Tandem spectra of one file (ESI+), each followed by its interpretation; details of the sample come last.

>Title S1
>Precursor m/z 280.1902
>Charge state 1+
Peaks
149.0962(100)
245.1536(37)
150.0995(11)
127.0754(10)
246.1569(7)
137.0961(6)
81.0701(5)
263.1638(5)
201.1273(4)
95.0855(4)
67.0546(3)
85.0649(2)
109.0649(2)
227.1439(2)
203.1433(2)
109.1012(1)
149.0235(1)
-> The ion is C16H26NO3+. RT = 4.3 min.
Annotated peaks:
m/z 81.0701 C6H9+ (loss of C10H17NO3)
m/z 127.0754 C7H11O2+ (loss of C9H15NO)
m/z 137.0961 C9H13O+ (loss of C7H13NO2)
m/z 149.0962 C10H13O+ (loss of C6H13NO2)
m/z 245.1536 C16H21O2+ (loss of H2O + NH3)
m/z 263.1638 C16H23O3+ (loss of NH3)

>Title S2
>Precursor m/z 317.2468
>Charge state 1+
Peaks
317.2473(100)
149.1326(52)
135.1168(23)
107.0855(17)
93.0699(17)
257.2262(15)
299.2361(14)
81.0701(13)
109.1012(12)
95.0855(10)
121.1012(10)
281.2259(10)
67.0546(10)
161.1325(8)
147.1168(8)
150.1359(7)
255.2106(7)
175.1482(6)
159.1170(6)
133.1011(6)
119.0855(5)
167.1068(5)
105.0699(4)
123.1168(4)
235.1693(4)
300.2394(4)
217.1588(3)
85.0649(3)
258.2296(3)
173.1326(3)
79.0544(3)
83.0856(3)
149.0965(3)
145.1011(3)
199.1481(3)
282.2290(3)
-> The ion is C21H33O2+. RT = 4.3 min.
Annotated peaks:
m/z 67.0546 C5H7+
m/z 79.0544 C6H7+
m/z 81.0701 C6H9+
m/z 83.0856 C6H11+
m/z 85.0649 C5H9O+
m/z 93.0699 C7H9+
m/z 95.0855 C7H11+
m/z 105.0699 C8H9+
m/z 107.0855 C8H11+
m/z 109.1012 C8H13+
m/z 119.0855 C9H11+ (loss of C12H22O2)
m/z 123.1168 C9H15+ (loss of C12H18O2)
m/z 133.1011 C10H13+ (loss of C11H20O2)
m/z 135.1168 C10H15+ (loss of C11H18O2)
m/z 145.1011 C11H13+ (loss of C10H20O2)
m/z 147.1168 C11H15+ (loss of C10H18O2)
m/z 149.0965 C10H13O+ (loss of C11H20O)
m/z 149.1326 C11H17+ (loss of C10H16O2)
m/z 159.1170 C12H15+ (loss of C9H18O2)
m/z 161.1325 C12H17+ (loss of C9H16O2)
m/z 167.1068 C10H15O2+ (loss of C11H18)
m/z 173.1326 C13H17+ (loss of C8H16O2)
m/z 175.1482 C13H19+ (loss of C8H14O2)
m/z 199.1481 C15H19+ (loss of C6H14O2)
m/z 217.1588 C15H21O+ (loss of C6H12O)
m/z 235.1693 C15H23O2+ (loss of C6H10)
m/z 255.2106 C19H27+ (loss of C2H6O2)
m/z 257.2262 C19H29+ (loss of C2H4O2)
m/z 281.2259 C21H29+ (loss of 2 H2O)
m/z 299.2361 C21H31O+ (loss of H2O)
m/z 317.2473 precursor

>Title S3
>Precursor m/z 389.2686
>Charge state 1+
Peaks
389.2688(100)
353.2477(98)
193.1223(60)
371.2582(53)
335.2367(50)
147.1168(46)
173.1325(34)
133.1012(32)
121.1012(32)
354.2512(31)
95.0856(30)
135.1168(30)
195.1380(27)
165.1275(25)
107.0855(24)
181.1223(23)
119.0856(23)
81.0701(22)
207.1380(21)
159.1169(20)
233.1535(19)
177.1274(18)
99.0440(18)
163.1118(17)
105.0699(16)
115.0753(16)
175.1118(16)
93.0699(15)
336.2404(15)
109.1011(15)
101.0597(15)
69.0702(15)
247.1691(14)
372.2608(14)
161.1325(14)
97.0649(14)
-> The ion is C24H37O4+. RT = 4.3 min.
Annotated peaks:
m/z 69.0702 C5H9+
m/z 81.0701 C6H9+
m/z 93.0699 C7H9+
m/z 95.0856 C7H11+
m/z 97.0649 C6H9O+
m/z 99.0440 C5H7O2+
m/z 101.0597 C5H9O2+
m/z 105.0699 C8H9+
m/z 107.0855 C8H11+
m/z 109.1011 C8H13+
m/z 115.0753 C6H11O2+
m/z 119.0856 C9H11+
m/z 133.1012 C10H13+
m/z 135.1168 C10H15+
m/z 147.1168 C11H15+
m/z 159.1169 C12H15+
m/z 161.1325 C12H17+
m/z 163.1118 C11H15O+
m/z 165.1275 C11H17O+
m/z 173.1325 C13H17+
m/z 175.1118 C12H15O+
m/z 177.1274 C12H17O+
m/z 181.1223 C11H17O2+
m/z 193.1223 C12H17O2+ (loss of C12H20O2)
m/z 195.1380 C12H19O2+ (loss of C12H18O2)
m/z 207.1380 C13H19O2+ (loss of C11H18O2)
m/z 233.1535 C15H21O2+ (loss of C9H16O2)
m/z 247.1691 C16H23O2+ (loss of C8H14O2)
m/z 335.2367 C24H31O+ (loss of 3 H2O)
m/z 353.2477 C24H33O2+ (loss of 2 H2O)
m/z 371.2582 C24H35O3+ (loss of H2O)
m/z 389.2688 precursor

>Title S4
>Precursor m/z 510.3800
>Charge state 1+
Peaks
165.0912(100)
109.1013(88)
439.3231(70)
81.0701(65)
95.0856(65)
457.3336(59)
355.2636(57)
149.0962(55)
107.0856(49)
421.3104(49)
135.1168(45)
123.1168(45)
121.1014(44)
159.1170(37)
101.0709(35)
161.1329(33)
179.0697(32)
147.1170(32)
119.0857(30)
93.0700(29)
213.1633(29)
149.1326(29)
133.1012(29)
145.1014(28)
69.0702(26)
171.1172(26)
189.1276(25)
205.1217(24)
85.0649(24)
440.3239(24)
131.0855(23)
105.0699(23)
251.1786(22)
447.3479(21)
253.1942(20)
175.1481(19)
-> Ion C29H52NO6+, likely [M+NH4]+ of C29H48O6; structure open. RT = 4.3 min.
Annotated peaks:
m/z 69.0702 C5H9+
m/z 81.0701 C6H9+
m/z 85.0649 C5H9O+
m/z 93.0700 C7H9+
m/z 95.0856 C7H11+
m/z 105.0699 C8H9+
m/z 107.0856 C8H11+
m/z 109.1013 C8H13+
m/z 119.0857 C9H11+
m/z 123.1168 C9H15+
m/z 131.0855 C10H11+
m/z 133.1012 C10H13+
m/z 135.1168 C10H15+
m/z 145.1014 C11H13+
m/z 147.1170 C11H15+
m/z 149.0962 C10H13O+
m/z 149.1326 C11H17+
m/z 159.1170 C12H15+
m/z 161.1329 C12H17+
m/z 165.0912 C10H13O2+
m/z 171.1172 C13H15+
m/z 175.1481 C13H19+
m/z 179.0697 C10H11O3+
m/z 189.1276 C13H17O+
m/z 205.1217 C13H17O2+
m/z 213.1633 C16H21+
m/z 251.1786 C19H23+
m/z 253.1942 C19H25+
m/z 421.3104 C29H41O2+ (loss of H11NO4)
m/z 439.3231 C29H43O3+ (loss of H9NO3)
m/z 447.3479 C28H47O4+ (loss of CH5NO2)
m/z 457.3336 C29H45O4+ (loss of 2 H2O + NH3)

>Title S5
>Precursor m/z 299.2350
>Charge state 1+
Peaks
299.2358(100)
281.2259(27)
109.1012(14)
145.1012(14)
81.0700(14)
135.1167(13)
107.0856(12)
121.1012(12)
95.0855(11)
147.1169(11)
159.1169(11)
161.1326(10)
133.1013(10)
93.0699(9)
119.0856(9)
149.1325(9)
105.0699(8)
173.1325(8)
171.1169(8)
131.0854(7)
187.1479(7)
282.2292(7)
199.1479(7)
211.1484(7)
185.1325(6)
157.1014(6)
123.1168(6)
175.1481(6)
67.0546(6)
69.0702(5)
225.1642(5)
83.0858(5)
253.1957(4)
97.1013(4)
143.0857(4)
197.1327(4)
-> The ion is C21H31O+. RT = 4.3 min.
Annotated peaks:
m/z 67.0546 C5H7+
m/z 69.0702 C5H9+
m/z 81.0700 C6H9+
m/z 83.0858 C6H11+
m/z 93.0699 C7H9+
m/z 95.0855 C7H11+
m/z 97.1013 C7H13+
m/z 105.0699 C8H9+ (loss of C13H22O)
m/z 107.0856 C8H11+ (loss of C13H20O)
m/z 109.1012 C8H13+ (loss of C13H18O)
m/z 119.0856 C9H11+ (loss of C12H20O)
m/z 123.1168 C9H15+ (loss of C12H16O)
m/z 131.0854 C10H11+ (loss of C11H20O)
m/z 133.1013 C10H13+ (loss of C11H18O)
m/z 135.1167 C10H15+ (loss of C11H16O)
m/z 143.0857 C11H11+ (loss of C10H20O)
m/z 145.1012 C11H13+ (loss of C10H18O)
m/z 147.1169 C11H15+ (loss of C10H16O)
m/z 149.1325 C11H17+ (loss of C10H14O)
m/z 157.1014 C12H13+ (loss of C9H18O)
m/z 159.1169 C12H15+ (loss of C9H16O)
m/z 161.1326 C12H17+ (loss of C9H14O)
m/z 171.1169 C13H15+ (loss of C8H16O)
m/z 173.1325 C13H17+ (loss of C8H14O)
m/z 175.1481 C13H19+ (loss of C8H12O)
m/z 185.1325 C14H17+ (loss of C7H14O)
m/z 187.1479 C14H19+ (loss of C7H12O)
m/z 197.1327 C15H17+ (loss of C6H14O)
m/z 199.1479 C15H19+ (loss of C6H12O)
m/z 211.1484 C16H19+ (loss of C5H12O)
m/z 225.1642 C17H21+ (loss of C4H10O)
m/z 253.1957 C19H25+ (loss of C2H6O)
m/z 281.2259 C21H29+ (loss of H2O)
m/z 299.2358 precursor

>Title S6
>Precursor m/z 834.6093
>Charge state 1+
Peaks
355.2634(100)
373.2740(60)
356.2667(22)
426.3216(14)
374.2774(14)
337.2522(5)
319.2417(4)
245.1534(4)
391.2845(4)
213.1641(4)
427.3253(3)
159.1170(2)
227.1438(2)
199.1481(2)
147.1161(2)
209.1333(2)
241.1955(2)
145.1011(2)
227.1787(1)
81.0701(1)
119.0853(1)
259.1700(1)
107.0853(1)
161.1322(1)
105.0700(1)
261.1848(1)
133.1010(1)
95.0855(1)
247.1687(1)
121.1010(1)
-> The ion is C48H84NO10+. RT = 4.3 min.
Annotated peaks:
m/z 319.2417 C24H31+
m/z 337.2522 C24H33O+
m/z 355.2634 C24H35O2+
m/z 373.2740 C24H37O3+
m/z 426.3216 C24H44NO5+

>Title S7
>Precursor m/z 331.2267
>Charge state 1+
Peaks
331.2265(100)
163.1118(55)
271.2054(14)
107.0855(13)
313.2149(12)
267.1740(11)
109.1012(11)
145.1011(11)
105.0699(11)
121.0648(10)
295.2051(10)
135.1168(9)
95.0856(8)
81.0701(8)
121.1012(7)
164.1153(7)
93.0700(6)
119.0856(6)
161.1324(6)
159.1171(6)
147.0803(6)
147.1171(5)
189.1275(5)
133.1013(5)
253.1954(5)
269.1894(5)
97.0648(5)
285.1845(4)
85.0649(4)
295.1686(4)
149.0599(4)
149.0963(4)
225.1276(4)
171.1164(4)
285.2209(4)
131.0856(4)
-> The ion is C21H31O3+. RT = 4.3 min.
Annotated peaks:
m/z 81.0701 C6H9+
m/z 85.0649 C5H9O+
m/z 93.0700 C7H9+
m/z 95.0856 C7H11+
m/z 97.0648 C6H9O+
m/z 105.0699 C8H9+
m/z 107.0855 C8H11+
m/z 109.1012 C8H13+
m/z 119.0856 C9H11+
m/z 121.0648 C8H9O+
m/z 131.0856 C10H11+
m/z 133.1013 C10H13+ (loss of C11H18O3)
m/z 135.1168 C10H15+ (loss of C11H16O3)
m/z 145.1011 C11H13+ (loss of C10H18O3)
m/z 147.0803 C10H11O+ (loss of C11H20O2)
m/z 147.1171 C11H15+ (loss of C10H16O3)
m/z 149.0599 C9H9O2+ (loss of C12H22O)
m/z 149.0963 C10H13O+ (loss of C11H18O2)
m/z 159.1171 C12H15+ (loss of C9H16O3)
m/z 161.1324 C12H17+ (loss of C9H14O3)
m/z 163.1118 C11H15O+ (loss of C10H16O2)
m/z 171.1164 C13H15+ (loss of C8H16O3)
m/z 189.1275 C13H17O+ (loss of C8H14O2)
m/z 253.1954 C19H25+ (loss of C2H6O3)
m/z 267.1740 C19H23O+ (loss of C2H8O2)
m/z 269.1894 C19H25O+ (loss of C2H6O2)
m/z 271.2054 C19H27O+ (loss of C2H4O2)
m/z 285.1845 C19H25O2+ (loss of C2H6O)
m/z 285.2209 C20H29O+ (loss of CH2O2)
m/z 295.2051 C21H27O+ (loss of 2 H2O)
m/z 313.2149 C21H29O2+ (loss of H2O)
m/z 331.2265 precursor

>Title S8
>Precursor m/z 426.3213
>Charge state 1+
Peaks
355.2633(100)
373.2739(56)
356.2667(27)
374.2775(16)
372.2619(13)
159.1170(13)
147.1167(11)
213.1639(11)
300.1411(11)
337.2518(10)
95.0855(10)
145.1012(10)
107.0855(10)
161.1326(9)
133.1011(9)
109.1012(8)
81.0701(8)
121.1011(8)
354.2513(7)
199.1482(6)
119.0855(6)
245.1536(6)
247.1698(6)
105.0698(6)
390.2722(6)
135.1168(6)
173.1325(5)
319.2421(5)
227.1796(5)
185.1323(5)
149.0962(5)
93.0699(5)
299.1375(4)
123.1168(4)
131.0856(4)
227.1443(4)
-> Formula C24H40O5, ion [M+NH4]+. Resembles cholic acid (CC(CCC(=O)O)C1CCC2C3C(O)CC4CC(O)CCC4(C)C3CC(O)C12C) but not peak for peak; possibly an isomer. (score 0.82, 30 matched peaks). RT = 4.3 min.
Annotated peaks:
m/z 81.0701 C6H9+
m/z 93.0699 C7H9+
m/z 95.0855 C7H11+
m/z 105.0698 C8H9+
m/z 107.0855 C8H11+
m/z 119.0855 C9H11+
m/z 131.0856 C10H11+
m/z 133.1011 C10H13+
m/z 135.1168 C10H15+
m/z 145.1012 C11H13+
m/z 147.1167 C11H15+
m/z 159.1170 C12H15+
m/z 161.1326 C12H17+
m/z 173.1325 C13H17+
m/z 185.1323 C14H17+
m/z 199.1482 C15H19+
m/z 213.1639 C16H21+
m/z 227.1443 C16H19O+ (loss of C8H25NO4)
m/z 227.1796 C17H23+ (loss of C7H21NO5)
m/z 337.2518 C24H33O+ (loss of H11NO4)
m/z 355.2633 C24H35O2+ (loss of H9NO3)
m/z 373.2739 C24H37O3+ (loss of 2 H2O + NH3)

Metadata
Organism: Rattus norvegicus
Mass spectrometer: Q Exactive
Sample metadata: material: feces
Dataset: ONR RatStudy
Accession: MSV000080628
